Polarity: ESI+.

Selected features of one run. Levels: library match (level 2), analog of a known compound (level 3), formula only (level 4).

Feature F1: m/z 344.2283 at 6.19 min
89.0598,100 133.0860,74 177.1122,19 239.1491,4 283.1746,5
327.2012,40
heptaethylene glycol, OCCOCCOCCOCCOCCOCCOCCO; C14H30O8, [M+NH4]+. No standard was run. Likely class: Organooxygen compounds. (p = 0.96).
Annotated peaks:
  89.0598 C4H9O2+ (piece *CCOCCO)
  133.0860 C6H13O3+ (piece *CCOCCOCCO)
  177.1122 C8H17O4+ (piece *CCOCCOCCOCCO)
  283.1746 C12H27O7+ (piece *OCCOCCOCCOCCOCCOCCO)
  327.2012 C14H31O8+
Candidates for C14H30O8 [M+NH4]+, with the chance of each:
  0.96 heptaethylene glycol, OCCOCCOCCOCCOCCOCCOCCO
  0.04 none of these

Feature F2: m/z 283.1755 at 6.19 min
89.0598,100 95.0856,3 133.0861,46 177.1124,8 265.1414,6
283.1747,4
Hexaethylene glycol, C12H26O7, [M+H]+, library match (level 2). SMILES C(O)COCCOCCOCCOCCOCCO.
Annotated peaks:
  89.0598 C4H9O2+ (piece *CCOCCO)
  133.0861 C6H13O3+ (piece *CCOCCOCCO)
  177.1124 C8H17O4+ (piece *CCOCCOCCOCCO)
  283.1747 C12H27O7+ (precursor)

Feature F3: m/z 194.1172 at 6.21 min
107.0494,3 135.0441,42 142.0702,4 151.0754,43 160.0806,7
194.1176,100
The ion is C11H16NO2+. (p = 0.99).
Annotated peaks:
  107.0494 C7H7O+
  135.0441 C8H7O2+
  151.0754 C9H11O2+
  194.1176 C11H16NO2+ (precursor)

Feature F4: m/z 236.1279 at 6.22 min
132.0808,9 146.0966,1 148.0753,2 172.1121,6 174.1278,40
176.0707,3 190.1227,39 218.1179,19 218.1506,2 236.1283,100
Likely formula C13H17NO3 ([M+H]+, ion C13H18NO3+). (p = 0.96).
Annotated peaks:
  132.0808 C9H10N+
  148.0753 C9H10NO+
  172.1121 C12H14N+
  174.1278 C12H16N+
  176.0707 C10H10NO2+
  190.1227 C12H16NO+
  218.1179 C13H16NO2+
  236.1283 C13H18NO3+ (precursor)

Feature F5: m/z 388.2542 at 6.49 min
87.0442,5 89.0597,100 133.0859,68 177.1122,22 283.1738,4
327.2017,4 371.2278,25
Octaethylene glycol, OCCOCCOCCOCCOCCOCCOCCOCCO; C16H34O9, [M+NH4]+. No standard was run. (p = 0.91).
Annotated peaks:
  87.0442 C4H7O2+
  89.0597 C4H9O2+ (piece *CCOCCO)
  133.0859 C6H13O3+ (piece *CCOCCOCCO)
  177.1122 C8H17O4+ (piece *CCOCCOCCOCCO)
  327.2017 C14H31O8+ (piece *OCCOCCOCCOCCOCCOCCOCCO)
  371.2278 C16H35O9+
Candidates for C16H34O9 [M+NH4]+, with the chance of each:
  0.91 Octaethylene glycol, OCCOCCOCCOCCOCCOCCOCCOCCO
  0.09 none of these

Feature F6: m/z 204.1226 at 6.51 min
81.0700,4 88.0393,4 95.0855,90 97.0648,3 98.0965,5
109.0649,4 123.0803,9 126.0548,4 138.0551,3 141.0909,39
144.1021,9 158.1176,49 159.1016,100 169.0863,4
The ion is C9H18NO4+. (p = 0.99).
Annotated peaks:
  81.0700 C6H9+
  88.0393 C3H6NO2+
  95.0855 C7H11+
  98.0965 C6H12N+
  123.0803 C8H11O+
  141.0909 C8H13O2+
  144.1021 C7H14NO2+
  158.1176 C8H16NO2+
  159.1016 C8H15O3+
  169.0863 C9H13O3+

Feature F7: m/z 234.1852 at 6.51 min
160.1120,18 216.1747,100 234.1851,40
Likely formula C15H23NO ([M+H]+, ion C15H24NO+). (p = 0.99).
Annotated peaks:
  160.1120 C11H14N+
  216.1747 C15H22N+
  234.1851 C15H24NO+ (precursor)
Candidates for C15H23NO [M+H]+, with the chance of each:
  0.10 Cananodine, Cc1ccc2c(n1)CC(C(C)(C)O)CCC2C
  0.90 none of these

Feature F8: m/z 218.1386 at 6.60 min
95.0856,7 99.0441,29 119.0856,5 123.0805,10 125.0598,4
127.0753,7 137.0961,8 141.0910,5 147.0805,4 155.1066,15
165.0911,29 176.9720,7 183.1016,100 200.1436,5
The ion is C10H20NO4+. (p = 1.00).
Annotated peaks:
  95.0856 C7H11+
  99.0441 C5H7O2+
  119.0856 C9H11+
  123.0805 C8H11O+
  127.0753 C7H11O2+
  137.0961 C9H13O+
  141.0910 C8H13O2+
  155.1066 C9H15O2+
  165.0911 C10H13O2+
  183.1016 C10H15O3+

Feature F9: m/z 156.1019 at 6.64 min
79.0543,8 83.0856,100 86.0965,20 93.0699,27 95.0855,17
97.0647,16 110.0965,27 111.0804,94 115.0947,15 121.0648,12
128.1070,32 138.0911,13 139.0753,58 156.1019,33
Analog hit: Norepinephrine | NCC(O)c1ccc(O)c(O)c1 | [M+H-H2O]+ | delta +4.0313 | +H4. Ion formula C8H14NO2+. The link is tentative.
Annotated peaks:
  79.0543 C6H7+
  83.0856 C6H11+
  93.0699 C7H9+
  95.0855 C7H11+
  97.0647 C6H9O+
  110.0965 C7H12N+
  111.0804 C7H11O+
  128.1070 C7H14NO+
  138.0911 C8H12NO+
  139.0753 C8H11O2+
  156.1019 C8H14NO2+ (precursor)

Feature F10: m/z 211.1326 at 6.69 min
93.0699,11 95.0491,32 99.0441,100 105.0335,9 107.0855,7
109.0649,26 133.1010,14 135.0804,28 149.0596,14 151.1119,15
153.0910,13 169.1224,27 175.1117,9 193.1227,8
The ion is C12H19O3+. (p = 1.00).
Annotated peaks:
  93.0699 C7H9+
  95.0491 C6H7O+
  99.0441 C5H7O2+
  105.0335 C7H5O+
  107.0855 C8H11+
  109.0649 C7H9O+
  133.1010 C10H13+
  135.0804 C9H11O+
  149.0596 C9H9O2+
  151.1119 C10H15O+
  153.0910 C9H13O2+
  169.1224 C10H17O2+
  175.1117 C12H15O+
  193.1227 C12H17O2+

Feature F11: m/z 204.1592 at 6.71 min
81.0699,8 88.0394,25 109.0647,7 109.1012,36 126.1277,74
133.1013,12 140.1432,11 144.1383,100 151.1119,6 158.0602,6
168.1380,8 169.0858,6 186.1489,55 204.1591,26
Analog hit: 2-amino-3-hydroxynonanoic acid | CCCCCCC(O)C(N)C(=O)O | [M+H]+ | delta +14.0157 | +CH2. Likely C10H21NO3, observed as [M+H]+. The formula is firmer than the structure.
Annotated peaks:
  81.0699 C6H9+
  88.0394 C3H6NO2+
  109.0647 C7H9O+
  109.1012 C8H13+
  126.1277 C8H16N+
  140.1432 C9H18N+
  144.1383 C8H18NO+
  151.1119 C10H15O+
  168.1380 C10H18NO+
  186.1489 C10H20NO2+
  204.1591 C10H22NO3+ (precursor)

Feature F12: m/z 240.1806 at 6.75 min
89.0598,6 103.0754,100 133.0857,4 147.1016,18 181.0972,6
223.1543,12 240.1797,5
Tetraglyme, COCCOCCOCCOCCOC; C10H22O5, [M+NH4]+. No standard was run. Likely class: Organooxygen compounds. (p = 0.97).
Annotated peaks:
  89.0598 C4H9O2+ (piece *COCCOC)
  103.0754 C5H11O2+ (piece *CCOCCOC)
  147.1016 C7H15O3+ (piece *CCOCCOCCOC)
  223.1543 C10H23O5+
  240.1797 C10H26NO5+ (precursor)
Candidates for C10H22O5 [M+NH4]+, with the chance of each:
  0.97 Tetraglyme, COCCOCCOCCOCCOC
  0.03 none of these

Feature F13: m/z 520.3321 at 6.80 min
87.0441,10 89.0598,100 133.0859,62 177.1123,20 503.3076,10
[M+NH4]+, C22H46O12, C(COCCOCCOCCOCCOCCOCCO)OCCOCCOCCOCCO, undecaethylene glycol [level 2].
Annotated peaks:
  87.0441 C4H7O2+
  89.0598 C4H9O2+ (piece *CCOCCO)
  133.0859 C6H13O3+ (piece *CCOCCOCCO)
  177.1123 C8H17O4+ (piece *CCOCCOCCOCCO)
  503.3076 C22H47O12+

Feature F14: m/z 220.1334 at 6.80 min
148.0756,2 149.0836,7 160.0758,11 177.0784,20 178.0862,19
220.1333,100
Likely formula C13H17NO2 ([M+H]+, ion C13H18NO2+). (p = 0.71).
Annotated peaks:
  148.0756 C9H10NO+
  149.0836 C9H11NO+•
  160.0758 C10H10NO+
  177.0784 C10H11NO2+•
  178.0862 C10H12NO2+
  220.1333 C13H18NO2+ (precursor)

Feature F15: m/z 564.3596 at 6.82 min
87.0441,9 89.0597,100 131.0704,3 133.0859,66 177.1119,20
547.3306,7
dodecaethylene glycol, C24H50O13, [M+NH4]+, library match (level 2). SMILES OCCOCCOCCOCCOCCOCCOCCOCCOCCOCCOCCOCCO. (Organic oxygen compounds > Organooxygen compounds).
Annotated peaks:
  87.0441 C4H7O2+
  89.0597 C4H9O2+ (piece *CCOCCO)
  131.0704 C6H11O3+
  133.0859 C6H13O3+ (piece *CCOCCOCCO)
  177.1119 C8H17O4+ (piece *CCOCCOCCOCCO)
  547.3306 C24H51O13+

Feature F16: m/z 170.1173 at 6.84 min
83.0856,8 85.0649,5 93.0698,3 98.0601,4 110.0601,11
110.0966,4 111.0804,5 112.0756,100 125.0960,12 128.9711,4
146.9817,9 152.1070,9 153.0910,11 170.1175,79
The ion is C9H16NO2+. (p = 0.98).
Annotated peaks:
  83.0856 C6H11+
  85.0649 C5H9O+
  98.0601 C5H8NO+
  110.0601 C6H8NO+
  111.0804 C7H11O+
  112.0756 C6H10NO+
  125.0960 C8H13O+
  152.1070 C9H14NO+
  153.0910 C9H13O2+
  170.1175 C9H16NO2+ (precursor)

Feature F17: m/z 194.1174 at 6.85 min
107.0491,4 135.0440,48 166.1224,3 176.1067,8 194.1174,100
Likely formula C11H15NO2 ([M+H]+, ion C11H16NO2+). (p = 0.85).
Annotated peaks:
  107.0491 C7H7O+
  135.0440 C8H7O2+
  166.1224 C10H16NO+
  176.1067 C11H14NO+
  194.1174 C11H16NO2+ (precursor)
Candidates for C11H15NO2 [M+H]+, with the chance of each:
  0.09 2-phenyl-2-(propylamino)acetic acid, CCCNC(C(=O)O)c1ccccc1
  0.07 2-phenyl-2-(trimethylazaniumyl)acetate, C[N+](C)(C)C(C(=O)[O-])c1ccccc1
  0.84 none of these

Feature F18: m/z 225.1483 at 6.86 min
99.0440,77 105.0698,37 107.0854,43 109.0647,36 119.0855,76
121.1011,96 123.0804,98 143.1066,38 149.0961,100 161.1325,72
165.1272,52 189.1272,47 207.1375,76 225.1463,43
The ion is C13H21O3+. (p = 1.00).
Annotated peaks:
  99.0440 C5H7O2+
  105.0698 C8H9+
  107.0854 C8H11+
  109.0647 C7H9O+
  119.0855 C9H11+
  121.1011 C9H13+
  123.0804 C8H11O+
  143.1066 C8H15O2+
  149.0961 C10H13O+
  161.1325 C12H17+
  165.1272 C11H17O+
  189.1272 C13H17O+
  207.1375 C13H19O2+
  225.1463 C13H21O3+ (precursor)

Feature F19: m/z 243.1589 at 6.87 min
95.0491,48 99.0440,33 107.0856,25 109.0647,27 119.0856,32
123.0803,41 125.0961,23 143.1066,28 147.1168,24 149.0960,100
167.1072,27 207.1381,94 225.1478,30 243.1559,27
The ion is C13H23O4+. (p = 1.00).
Annotated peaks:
  95.0491 C6H7O+
  99.0440 C5H7O2+
  107.0856 C8H11+
  109.0647 C7H9O+
  119.0856 C9H11+
  123.0803 C8H11O+
  125.0961 C8H13O+
  143.1066 C8H15O2+
  147.1168 C11H15+
  149.0960 C10H13O+
  167.1072 C10H15O2+
  207.1381 C13H19O2+
  225.1478 C13H21O3+

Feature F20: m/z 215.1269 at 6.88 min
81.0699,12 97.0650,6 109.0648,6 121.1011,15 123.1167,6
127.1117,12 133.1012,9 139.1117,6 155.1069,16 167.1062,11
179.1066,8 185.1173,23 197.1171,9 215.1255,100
No confident match or formula.

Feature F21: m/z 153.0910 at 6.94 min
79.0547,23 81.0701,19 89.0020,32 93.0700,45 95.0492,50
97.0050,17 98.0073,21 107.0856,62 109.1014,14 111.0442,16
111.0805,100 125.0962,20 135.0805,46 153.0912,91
The ion is C9H13O2+. (p = 1.00).
Annotated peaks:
  79.0547 C6H7+
  81.0701 C6H9+
  93.0700 C7H9+
  95.0492 C6H7O+
  107.0856 C8H11+
  109.1014 C8H13+
  111.0442 C6H7O2+
  111.0805 C7H11O+
  125.0962 C8H13O+
  135.0805 C9H11O+
  153.0912 C9H13O2+ (precursor)

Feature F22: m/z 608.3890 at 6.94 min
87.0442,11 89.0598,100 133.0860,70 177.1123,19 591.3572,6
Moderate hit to HO-PEG13-OH, OCCOCCOCCOCCOCCOCCOCCOCCOCCOCCOCCOCCOCCO; C26H54O14 as [M+NH4]+. The formula is firmer than the structure.
Annotated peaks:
  87.0442 C4H7O2+
  89.0598 C4H9O2+
  133.0860 C6H13O3+
  177.1123 C8H17O4+

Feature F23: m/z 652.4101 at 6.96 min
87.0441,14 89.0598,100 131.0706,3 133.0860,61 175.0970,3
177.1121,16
Tentative: HO-PEG14-OH (C28H58O15, [M+NH4]+), O(CCOCCOCCOCCOCCO)CCOCCOCCOCCOCCOCCOCCOCCOCCO, or a close isomer.
Annotated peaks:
  87.0441 C4H7O2+
  89.0598 C4H9O2+
  131.0706 C6H11O3+
  133.0860 C6H13O3+
  175.0970 C8H15O4+
  177.1121 C8H17O4+

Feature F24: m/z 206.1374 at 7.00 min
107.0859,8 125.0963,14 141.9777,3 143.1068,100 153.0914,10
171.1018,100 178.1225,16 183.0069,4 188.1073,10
Likely formula C9H16O4 ([M+NH4]+, ion C9H20NO4+). (p = 0.96).
Annotated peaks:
  107.0859 C8H11+
  125.0963 C8H13O+
  143.1068 C8H15O2+
  153.0914 C9H13O2+
  171.1018 C9H15O3+
Candidates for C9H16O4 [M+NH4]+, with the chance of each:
  0.05 2-hydroxy-7-methyl-6-oxooctanoic acid, CC(C)C(=O)CCCC(O)C(=O)O
  0.05 2-propan-2-ylhexanedioic acid, CC(C)C(CCCC(=O)O)C(=O)O
  0.04 Azelaic acid, O=C(O)CCCCCCCC(=O)O
  0.03 2-hydroxy-3-methyl-3-(oxolan-2-yl)butanoic acid, CC(C)(C1CCCO1)C(O)C(=O)O
  0.03 2-hydroxy-5-methyl-2-(2-oxoethyl)hexanoic acid, CC(C)CCC(O)(CC=O)C(=O)O
  0.80 none of these

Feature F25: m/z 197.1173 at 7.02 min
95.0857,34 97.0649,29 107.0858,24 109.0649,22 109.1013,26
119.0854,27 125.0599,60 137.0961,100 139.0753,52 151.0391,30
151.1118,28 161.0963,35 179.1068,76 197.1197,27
Level 3: related to the [M+H-H2O]+ ion of 5-(6-Methyl-6-hydroxyheptyl)furan-2(5H)-one, CC(C)(O)CCCCCC1C=CC(=O)O1, with +O -CH2 (+1.9793 Da). That gives C11H17O3+. The scaffold is a hypothesis.
Annotated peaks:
  95.0857 C7H11+
  97.0649 C6H9O+
  107.0858 C8H11+
  109.0649 C7H9O+
  109.1013 C8H13+
  119.0854 C9H11+
  125.0599 C7H9O2+
  137.0961 C9H13O+
  139.0753 C8H11O2+
  151.1118 C10H15O+
  161.0963 C11H13O+
  179.1068 C11H15O2+

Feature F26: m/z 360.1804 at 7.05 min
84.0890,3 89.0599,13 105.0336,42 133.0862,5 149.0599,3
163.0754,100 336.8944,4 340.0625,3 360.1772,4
Likely formula C20H22O5 ([M+NH4]+, ion C20H26NO5+). Likely class: Benzene and substituted derivatives. (p = 0.93).
Annotated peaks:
  105.0336 C7H5O+
  163.0754 C10H11O2+
  360.1772 C20H26NO5+ (precursor)
Candidates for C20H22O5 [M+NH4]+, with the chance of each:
  0.30 Di(propylene glycol) dibenzoate, CC(COCC(C)OC(=O)c1ccccc1)OC(=O)c1ccccc1
  0.19 3-(3-benzoyloxypropoxy)propyl benzoate, O=C(OCCCOCCCOC(=O)c1ccccc1)c1ccccc1
  0.12 2-(2-benzoyloxypropoxy)propyl benzoate, CC(COC(=O)c1ccccc1)OCC(C)OC(=O)c1ccccc1
  0.05 2-(1-benzoyloxypropan-2-yloxy)propyl benzoate, CC(COC(=O)c1ccccc1)OC(C)COC(=O)c1ccccc1
  0.34 none of these

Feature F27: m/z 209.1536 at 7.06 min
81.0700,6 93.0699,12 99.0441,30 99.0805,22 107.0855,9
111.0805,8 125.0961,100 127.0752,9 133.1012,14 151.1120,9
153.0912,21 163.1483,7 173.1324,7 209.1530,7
The ion is C13H21O2+. (p = 1.00).
Annotated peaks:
  81.0700 C6H9+
  93.0699 C7H9+
  99.0441 C5H7O2+
  99.0805 C6H11O+
  107.0855 C8H11+
  111.0805 C7H11O+
  125.0961 C8H13O+
  127.0752 C7H11O2+
  133.1012 C10H13+
  151.1120 C10H15O+
  153.0912 C9H13O2+
  163.1483 C12H19+
  173.1324 C13H17+
  209.1530 C13H21O2+ (precursor)

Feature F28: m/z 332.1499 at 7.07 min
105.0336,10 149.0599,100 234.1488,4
The ion is C18H22NO5+. (p = 0.98).
Annotated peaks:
  105.0336 C7H5O+
  149.0599 C9H9O2+
  234.1488 C14H20NO2+

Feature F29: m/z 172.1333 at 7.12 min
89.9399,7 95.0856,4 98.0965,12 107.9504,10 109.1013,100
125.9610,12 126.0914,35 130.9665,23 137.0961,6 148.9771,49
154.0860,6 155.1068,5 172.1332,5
The ion is C9H18NO2+. (p = 1.00).
Annotated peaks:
  109.1013 C8H13+
  137.0961 C9H13O+
  155.1068 C9H15O2+
  172.1332 C9H18NO2+ (precursor)

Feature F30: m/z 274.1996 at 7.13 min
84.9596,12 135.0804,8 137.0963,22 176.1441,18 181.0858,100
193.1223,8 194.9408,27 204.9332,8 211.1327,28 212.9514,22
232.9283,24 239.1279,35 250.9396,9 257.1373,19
Unknown.
